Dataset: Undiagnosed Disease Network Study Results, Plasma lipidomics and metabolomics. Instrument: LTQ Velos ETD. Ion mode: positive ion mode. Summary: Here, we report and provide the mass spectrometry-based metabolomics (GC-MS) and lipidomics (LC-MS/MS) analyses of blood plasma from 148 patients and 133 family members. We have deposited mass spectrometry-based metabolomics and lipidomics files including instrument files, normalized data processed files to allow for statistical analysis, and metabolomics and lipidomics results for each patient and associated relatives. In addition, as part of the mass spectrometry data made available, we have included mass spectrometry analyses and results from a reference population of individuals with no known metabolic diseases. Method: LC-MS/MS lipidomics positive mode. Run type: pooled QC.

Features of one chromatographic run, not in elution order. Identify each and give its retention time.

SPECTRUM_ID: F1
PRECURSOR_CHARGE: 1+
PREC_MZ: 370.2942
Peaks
85.039:18.0 135.170:2.5 157.022:3.9 191.182:14.1 209.176:20.4 227.158:4.2 255.128:4.2 310.259:3.1
311.258:100.0(C19H35O3+) 311.922:3.6 325.233:2.2 351.287:2.3 352.259:6.9 353.215:11.5
Assignment: Composition C21H40NO4+; not identified further. Confidence 0.94. RT = 308 s

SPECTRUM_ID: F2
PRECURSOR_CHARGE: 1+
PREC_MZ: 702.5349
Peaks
131.070:4.7(C6H11O3+) 133.086:100.0(C6H13O3+) 175.096:4.2(C8H15O4+) 177.112:32.8(C8H17O4+) 221.138:6.3(C10H21O5+) 265.164:2.6 459.282:2.3 503.306:11.7(C22H47O12+)
Assignment: Likely formula C35H72O12 ([M+NH4]+, ion C35H76NO12+). Likely class: Organooxygen compounds. Confidence 0.95. RT = 442 s.
Candidates for C35H72O12 [M+NH4]+, with the chance of each: CCCCCCCCCCCCCOCCOCCOCCOCCOCCOCCOCCOCCOCCOCCOCCO (26%); CC(C)CCCCCCCCCCOCCOCCOCCOCCOCCOCCOCCOCCOCCOCCOCCO (11%); other (63%)

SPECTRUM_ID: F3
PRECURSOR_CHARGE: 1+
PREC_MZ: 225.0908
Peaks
165.078:30.6 179.087:5.6 183.213:2.3 189.149:2.2 197.095:100.0(C14H13O+) 207.118:17.1
Assignment: Composition C15H13O2+; not identified further. Confidence 0.92. RT = 264 s.
Candidates, with the chance of each: Fenoprofen, CC(C(=O)O)c1cccc(Oc2ccccc2)c1 as [M+H-H2O]+ (23%); O=C1C2C=CC=CC1C1OC2c2ccccc21 as [M+H]+ (5%); 3-ethylidene-7-methylbenzo[g][1]benzofuran-2-one, CC=C1C(=O)Oc2c1ccc1cc(C)ccc21 as [M+H]+ (4%); other (68%)

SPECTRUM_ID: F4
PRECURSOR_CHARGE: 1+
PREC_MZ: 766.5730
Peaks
184.074:100.0(C5H15NO4P+) 480.368:2.6 526.356:11.0 625.562:26.8
Assignment: Level 3: PC O-36:5 | C44H80NO7P | [M+H]+. RT = 1180 s

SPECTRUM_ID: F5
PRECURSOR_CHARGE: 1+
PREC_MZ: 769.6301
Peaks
95.085:2.2(C7H11+) 465.393:3.6(C29H53O4+) 467.409:13.3(C29H55O4+) 487.375:3.0 489.391:9.4 491.409:5.1(C31H55O4+) 513.391:5.2(C31H54NaO4+) 519.441:7.7(C33H59O4+)
541.422:6.8(C33H58NaO4+) 547.472:6.7(C35H63O4+) 569.454:5.7(C35H62NaO4+) 575.502:4.4 597.484:3.9(C37H66NaO4+) 769.631:100.0(C47H86NaO6+ (precursor))
Assignment: Likely formula C47H86O6 ([M+Na]+, ion C47H86NaO6+). Confidence 0.93. RT = 1568 s

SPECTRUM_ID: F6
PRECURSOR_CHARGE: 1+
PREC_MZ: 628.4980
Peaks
97.101:4.7(C7H13+) 111.116:4.8(C8H15+) 117.091:10.2(C6H13O2+) 131.070:3.9(C6H11O3+) 133.086:100.0(C6H13O3+) 135.102:2.3(C6H15O3+) 177.112:29.7(C8H17O4+) 221.138:3.7(C10H21O5+)
283.263:3.7 285.279:4.1(C18H37O2+) 415.257:2.0 525.226:4.2
Assignment: Level 3: related to the [M+NH4]+ ion of Polidocanol, CCCCCCCCCCCCOCCOCCOCCOCCOCCOCCOCCOCCOCCO, with +C2H4 (+28.0313 Da). (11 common, 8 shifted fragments) So [M+NH4]+ of C32H66O10. The scaffold is a hypothesis. RT = 511 s

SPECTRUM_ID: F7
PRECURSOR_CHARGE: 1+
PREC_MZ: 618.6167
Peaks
238.253:2.3 250.253:19.5(C17H32N+) 252.269:13.1(C17H34N+) 264.268:100.0(C18H34N+) 265.272:2.4 268.263:3.4 282.279:21.5(C18H36NO+) 354.373:2.5
Assignment: Composition C41H80NO2+; not identified further. Likely class: Sphingolipids. Confidence 1.00. RT = 1497 s

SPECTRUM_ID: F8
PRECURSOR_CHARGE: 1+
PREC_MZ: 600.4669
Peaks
97.101:4.3(C7H13+) 111.116:3.3 117.091:10.1(C6H13O2+) 131.070:3.7 133.086:100.0(C6H13O3+) 169.195:3.5 177.112:29.2(C8H17O4+) 213.221:2.1
221.138:4.0(C10H21O5+) 257.247:5.1(C16H33O2+) 301.273:2.0
Assignment: Polidocanol, CCCCCCCCCCCCOCCOCCOCCOCCOCCOCCOCCOCCOCCO or a close isomer (C30H62O10, [M+NH4]+). Confidence 0.91. RT = 426 s.
Candidates for C30H62O10 [M+NH4]+, with the chance of each: Polidocanol, CCCCCCCCCCCCOCCOCCOCCOCCOCCOCCOCCOCCOCCO (91%); other (9%)
